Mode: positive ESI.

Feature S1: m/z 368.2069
97.1013 = 23.1 [C7H13+]
125.0963 = 41.9 [C8H13O+]
141.0910 = 17.1 [C8H13O2+]
155.1068 = 23.7 [C9H15O2+]
157.1225 = 56.1 [C9H17O2+]
227.1432 = 17.1 [C16H19O+]
245.1536 = 24.0 [C16H21O2+]
255.1385 = 25.8 [C17H19O2+]
259.1333 = 21.5 [C16H19O3+]
259.1694 = 24.3 [C17H23O2+]
273.1489 = 35.6 [C17H21O3+ (C2H9NO3 lost)]
277.1440 = 17.0 [C16H21O4+ (C3H9NO2 lost)]
287.1643 = 45.5 [C18H23O3+ (CH7NO3 lost)]
291.1593 = 30.8 [C17H23O4+ (C2H7NO2 lost)]
301.1438 = 27.5 [C18H21O4+ (CH9NO2 lost)]
305.1749 = 50.9 [C18H25O4+ (CH5NO2 lost)]
315.1591 = 37.3 [C19H23O4+ (2 H2O + NH3 lost)]
319.1541 = 48.4 [C18H23O5+ (CH7NO lost)]
333.1698 = 100.0 [C19H25O5+ (H2O + NH3 lost)]
333.2065 = 18.0
351.1430 = 22.3
351.1805 = 83.3 [C19H27O6+ (NH3 lost)]
What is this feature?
Ion C19H30NO6+, likely [M+NH4]+ of C19H26O6; structure open. Estimated probability 0.97. Retention 458 s.

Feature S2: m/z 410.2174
119.0858 = 19.8 [C9H11+]
133.1013 = 20.8 [C10H13+]
145.1012 = 21.9 [C11H13+]
255.1390 = 22.9
269.1536 = 32.0 [C18H21O2+]
273.1488 = 21.3 [C17H21O3+]
287.1640 = 21.1 [C18H23O3+]
297.1486 = 37.8 [C19H21O3+]
301.1436 = 26.4 [C18H21O4+]
311.1642 = 22.0 [C20H23O3+ (CH9NO4 lost)]
315.1592 = 50.0 [C19H23O4+ (C2H9NO3 lost)]
325.1433 = 21.2 [C20H21O4+ (CH11NO3 lost)]
329.1747 = 43.7 [C20H25O4+ (CH7NO3 lost)]
333.1697 = 33.8 [C19H25O5+ (C2H7NO2 lost)]
343.1545 = 46.3 [C20H23O5+ (CH9NO2 lost)]
347.1480 = 19.9
347.1856 = 44.2 [C20H27O5+ (CH5NO2 lost)]
357.1696 = 43.6 [C21H25O5+ (2 H2O + NH3 lost)]
361.1647 = 50.7 [C20H25O6+ (CH7NO lost)]
375.1802 = 100.0 [C21H27O6+ (H2O + NH3 lost)]
375.2187 = 21.8
393.1909 = 84.0 [C21H29O7+ (NH3 lost)]
What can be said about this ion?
Ion C21H32NO7+, likely [M+NH4]+ of C21H28O7; structure open. Estimated probability 0.95. Retention 458 s.

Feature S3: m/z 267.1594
83.0493 = 6.2 [C5H7O+]
93.0700 = 11.1 [C7H9+]
95.0856 = 10.4 [C7H11+]
97.0649 = 27.1 [C6H9O+]
111.0805 = 7.5 [C7H11O+]
123.0805 = 11.3 [C8H11O+]
129.0911 = 11.4 [C7H13O2+]
133.1012 = 6.4 [C10H13+]
139.0754 = 9.4 [C8H11O2+]
151.0755 = 12.6 [C9H11O2+]
151.1119 = 14.1 [C10H15O+]
171.1168 = 6.9 [C13H15+ (C2H8O4 lost)]
175.0757 = 6.8
175.1117 = 10.3 [C12H15O+ (C3H8O3 lost)]
189.1275 = 21.9 [C13H17O+ (C2H6O3 lost)]
193.1224 = 34.9 [C12H17O2+ (C3H6O2 lost)]
199.1117 = 9.3 [C14H15O+ (CH8O3 lost)]
207.1381 = 99.0 [C13H19O2+ (C2H4O2 lost)]
217.1226 = 58.3 [C14H17O2+ (CH6O2 lost)]
235.1331 = 96.5 [C14H19O3+ (CH4O lost)]
249.1486 = 19.3 [C15H21O3+ (H2O lost)]
267.1592 = 100.0 [precursor]
What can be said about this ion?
Ion formula C15H23O4+; adduct and structure open. Estimated probability 1.00. Retention 458 s.

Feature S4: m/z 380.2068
107.0856 = 9.6 [C8H11+]
119.0856 = 9.4 [C9H11+]
145.1012 = 11.6 [C11H13+]
229.1228 = 9.5 [C15H17O2+]
239.1437 = 10.7 [C17H19O+]
243.1385 = 11.1 [C16H19O2+]
257.1537 = 12.8 [C17H21O2+]
267.1376 = 11.0 [C18H19O2+]
271.1690 = 16.6 [C18H23O2+]
281.1536 = 9.6 [C19H21O2+ (CH9NO4 lost)]
285.1484 = 21.1 [C18H21O3+ (C2H9NO3 lost)]
299.1640 = 32.7 [C19H23O3+ (CH7NO3 lost)]
303.1589 = 16.0 [C18H23O4+ (C2H7NO2 lost)]
313.1436 = 11.2 [C19H21O4+ (CH9NO2 lost)]
317.1747 = 31.9 [C19H25O4+ (CH5NO2 lost)]
327.1592 = 26.8 [C20H23O4+ (2 H2O + NH3 lost)]
331.1541 = 15.5 [C19H23O5+ (CH7NO lost)]
345.1699 = 100.0 [C20H25O5+ (H2O + NH3 lost)]
345.2062 = 11.3
352.2279 = 19.1
363.1428 = 11.5
363.1801 = 67.4 [C20H27O6+ (NH3 lost)]
What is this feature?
Ion C20H30NO6+, likely [M+NH4]+ of C20H26O6; structure open. Estimated probability 0.97. Retention 459 s.

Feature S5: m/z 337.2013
97.0285 = 26.2 [C5H5O2+]
119.0855 = 6.6 [C9H11+]
123.0804 = 7.3 [C8H11O+]
133.1012 = 6.4 [C10H13+]
151.0755 = 37.2 [C9H11O2+]
161.0961 = 8.7 [C11H13O+]
171.1169 = 6.8 [C13H15+]
175.1121 = 10.3 [C12H15O+]
189.1277 = 13.4 [C13H17O+]
207.1380 = 16.7 [C13H19O2+]
213.1276 = 6.7
217.1228 = 8.6 [C14H17O2+]
231.1382 = 6.7 [C15H19O2+]
235.1331 = 94.2 [C14H19O3+]
245.1541 = 6.1 [C16H21O2+ (C3H8O3 lost)]
259.1327 = 9.0 [C16H19O3+ (C3H10O2 lost)]
273.1490 = 6.1 [C17H21O3+ (C2H8O2 lost)]
287.1642 = 6.8 [C18H23O3+ (CH6O2 lost)]
305.1747 = 11.8 [C18H25O4+ (CH4O lost)]
319.1542 = 9.0
319.1906 = 8.5 [C19H27O4+ (H2O lost)]
337.2013 = 100.0 [precursor]
Which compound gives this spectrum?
Ion formula C19H29O5+; adduct and structure open. Estimated probability 1.00. Retention 459 s.

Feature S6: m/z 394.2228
113.0598 = 17.0 [C6H9O2+]
165.0910 = 14.5 [C10H13O2+]
197.1327 = 20.3 [C15H17+]
243.1381 = 18.1 [C16H19O2+]
261.1489 = 21.5 [C16H21O3+]
265.1802 = 50.5 [C16H25O3+]
281.1540 = 14.1 [C19H21O2+]
293.1751 = 100.0 [C17H25O4+]
299.1641 = 20.9 [C19H23O3+ (C2H9NO3 lost)]
313.1801 = 27.3 [C20H25O3+ (CH7NO3 lost)]
317.1385 = 14.9 [C18H21O5+ (C3H11NO lost)]
317.1752 = 16.8 [C19H25O4+ (C2H7NO2 lost)]
327.1595 = 17.5 [C20H23O4+ (CH9NO2 lost)]
331.1535 = 20.2 [C19H23O5+ (C2H9NO lost)]
331.1912 = 26.7 [C20H27O4+ (CH5NO2 lost)]
341.1752 = 25.2 [C21H25O4+ (2 H2O + NH3 lost)]
345.1697 = 20.9 [C20H25O5+ (CH7NO lost)]
359.1483 = 18.1
359.1849 = 62.7 [C21H27O5+ (H2O + NH3 lost)]
377.1581 = 25.4
377.1968 = 55.8 [C21H29O6+ (NH3 lost)]
394.2222 = 13.8 [precursor]
Identity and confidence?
Ion C21H32NO6+, likely [M+NH4]+ of C21H28O6; structure open. Estimated probability 0.99. Retention 460 s.

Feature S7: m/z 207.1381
85.0286 = 12.8 [C4H5O2+]
95.0856 = 18.9 [C7H11+]
105.0699 = 8.6 [C8H9+]
107.0856 = 17.7 [C8H11+]
109.0650 = 4.8 [C7H9O+ (C6H10O lost)]
119.0856 = 11.7 [C9H11+ (C4H8O2 lost)]
121.1012 = 12.3 [C9H13+ (C4H6O2 lost)]
123.0806 = 6.5 [C8H11O+ (C5H8O lost)]
123.1168 = 9.7 [C9H15+ (C4H4O2 lost)]
131.0856 = 4.6 [C10H11+ (C3H8O2 lost)]
133.1012 = 6.1 [C10H13+ (C3H6O2 lost)]
137.0962 = 73.7 [C9H13O+ (C4H6O lost)]
137.1324 = 17.6 [C10H17+ (C3H2O2 lost)]
145.1012 = 4.8 [C11H13+ (C2H6O2 lost)]
147.0805 = 9.4 [C10H11O+ (C3H8O lost)]
147.1169 = 41.4 [C11H15+ (C2H4O2 lost)]
149.0963 = 28.1 [C10H13O+ (C3H6O lost)]
161.1326 = 10.2 [C12H17+ (CH2O2 lost)]
165.1276 = 32.8 [C11H17O+ (C2H2O lost)]
171.1170 = 5.9 [C13H15+ (2 H2O lost)]
189.1275 = 46.8 [C13H17O+ (H2O lost)]
207.1381 = 100.0 [precursor]
Identity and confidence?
Ion formula C13H19O2+; adduct and structure open. Estimated probability 0.99. May be an in-source fragment of S3. Retention 460 s.

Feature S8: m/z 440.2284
95.0858 = 25.5 [C7H11+]
107.0856 = 31.3 [C8H11+]
119.0856 = 29.1 [C9H11+]
121.1012 = 27.4 [C9H13+]
135.0806 = 29.2 [C9H11O+]
157.1219 = 25.7 [C9H17O2+]
267.1384 = 26.4
285.1487 = 29.5
299.1645 = 38.4 [C19H23O3+]
313.1436 = 29.9 [C19H21O4+]
317.1751 = 25.2 [C19H25O4+]
327.1592 = 43.4 [C20H23O4+]
331.1531 = 29.7
345.1696 = 62.3 [C20H25O5+ (C2H9NO3 lost)]
359.1856 = 52.9 [C21H27O5+ (CH7NO3 lost)]
363.1800 = 29.5 [C20H27O6+ (C2H7NO2 lost)]
373.1648 = 51.2 [C21H25O6+ (CH9NO2 lost)]
377.1971 = 39.7 [C21H29O6+ (CH5NO2 lost)]
387.1767 = 48.7
391.1771 = 60.3
405.1905 = 100.0 [C22H29O7+ (H2O + NH3 lost)]
423.2060 = 49.0
What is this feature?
Ion C22H34NO8+, likely [M+NH4]+ of C22H30O8; structure open. Estimated probability 0.98. Retention 461 s.

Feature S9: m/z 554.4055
81.0702 = 3.8 [C6H9+]
93.0701 = 4.5 [C7H9+]
95.0857 = 11.2 [C7H11+]
107.0855 = 4.4 [C8H11+]
110.0964 = 5.3 [C7H12N+]
119.0857 = 4.6 [C9H11+]
121.1013 = 4.3 [C9H13+]
133.1013 = 4.3 [C10H13+]
138.0915 = 4.6 [C8H12NO+]
147.1171 = 4.1 [C11H15+]
156.1022 = 15.5 [C8H14NO2+]
238.1806 = 10.6 [C14H24NO2+]
284.2222 = 4.2 [C16H30NO3+]
294.2066 = 5.6 [C17H28NO3+]
312.2175 = 13.5 [C17H30NO4+]
444.3482 = 8.0 [C28H46NO3+]
462.3585 = 6.1 [C28H48NO4+ (C3H8O3 lost)]
480.3695 = 4.3 [C28H50NO5+ (C3H6O2 lost)]
500.3749 = 5.3 [C31H50NO4+ (3 H2O lost)]
518.3846 = 13.0 [C31H52NO5+ (2 H2O lost)]
536.3951 = 15.1 [C31H54NO6+ (H2O lost)]
554.4059 = 100.0 [precursor]
Which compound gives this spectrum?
Ion C31H56NO7+, likely [M+H]+ of C31H55NO7; structure open. Estimated probability 0.88. Retention 461 s.

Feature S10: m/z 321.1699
95.0856 = 22.9 [C7H11+]
97.0650 = 22.2 [C6H9O+]
97.1013 = 66.7 [C7H13+]
107.0857 = 27.1 [C8H11+]
109.0649 = 23.5 [C7H9O+]
119.0856 = 22.8 [C9H11+]
125.0962 = 100.0 [C8H13O+]
145.1013 = 24.8 [C11H13+]
157.1225 = 70.2 [C9H17O2+]
171.1169 = 22.8 [C13H15+]
201.1277 = 22.7 [C14H17O+]
215.1435 = 22.3 [C15H19O+]
219.1380 = 25.7 [C14H19O2+]
243.1384 = 41.6 [C16H19O2+ (C2H6O3 lost)]
257.1536 = 32.3 [C17H21O2+ (CH2O2 + H2O lost)]
261.1491 = 32.7 [C16H21O3+ (C2H4O2 lost)]
275.1644 = 31.3 [C17H23O3+ (CH2O2 lost)]
279.0952 = 25.2
285.1486 = 25.8 [C18H21O3+ (2 H2O lost)]
303.1591 = 62.8 [C18H23O4+ (H2O lost)]
303.1956 = 24.5
321.1699 = 70.7 [precursor]
Which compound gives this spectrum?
Ion formula C18H25O5+; adduct and structure open. Estimated probability 0.99. Retention 462 s.

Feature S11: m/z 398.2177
109.0649 = 24.6 [C7H9O+]
119.0856 = 23.0 [C9H11+]
133.1012 = 20.9 [C10H13+]
229.1228 = 24.3
243.1383 = 29.5
257.1541 = 35.1 [C17H21O2+]
271.1329 = 26.7 [C17H19O3+]
271.1693 = 20.7 [C18H23O2+]
285.1487 = 41.7 [C18H21O3+]
289.1438 = 22.5 [C17H21O4+]
303.1592 = 60.6 [C18H23O4+ (C2H9NO3 lost)]
313.1435 = 21.6 [C19H21O4+ (CH11NO3 lost)]
317.1749 = 44.9 [C19H25O4+ (CH7NO3 lost)]
321.1700 = 39.4 [C18H25O5+ (C2H7NO2 lost)]
331.1539 = 47.2 [C19H23O5+ (CH9NO2 lost)]
335.1855 = 39.6 [C19H27O5+ (CH5NO2 lost)]
345.1696 = 44.4 [C20H25O5+ (2 H2O + NH3 lost)]
349.1650 = 53.9 [C19H25O6+ (CH7NO lost)]
363.1417 = 24.4
363.1804 = 100.0 [C20H27O6+ (H2O + NH3 lost)]
381.1517 = 22.5
381.1907 = 48.7 [C20H29O7+ (NH3 lost)]
What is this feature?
Ion C20H32NO7+, likely [M+NH4]+ of C20H28O7; structure open. Estimated probability 0.97. Retention 462 s.

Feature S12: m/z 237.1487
131.0856 = 10.2 [C10H11+]
145.1013 = 13.3 [C11H13+ (C3H8O3 lost)]
173.1326 = 61.0 [C13H17+ (CH2O2 + H2O lost)]
191.1431 = 11.2 [C13H19O+ (CH2O2 lost)]
219.1382 = 100.0 [C14H19O2+ (H2O lost)]
237.1485 = 8.0 [precursor]
Best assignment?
Ion C14H21O3+, likely [M+H]+ of C14H20O3; structure open. Estimated probability 0.97. Retention 463 s.

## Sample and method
Source given for the study: Ocean Environmental Samples
MS platform: Q Exactive
Method: Q Exactive
Project: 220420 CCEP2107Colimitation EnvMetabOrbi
Tags: Ocean
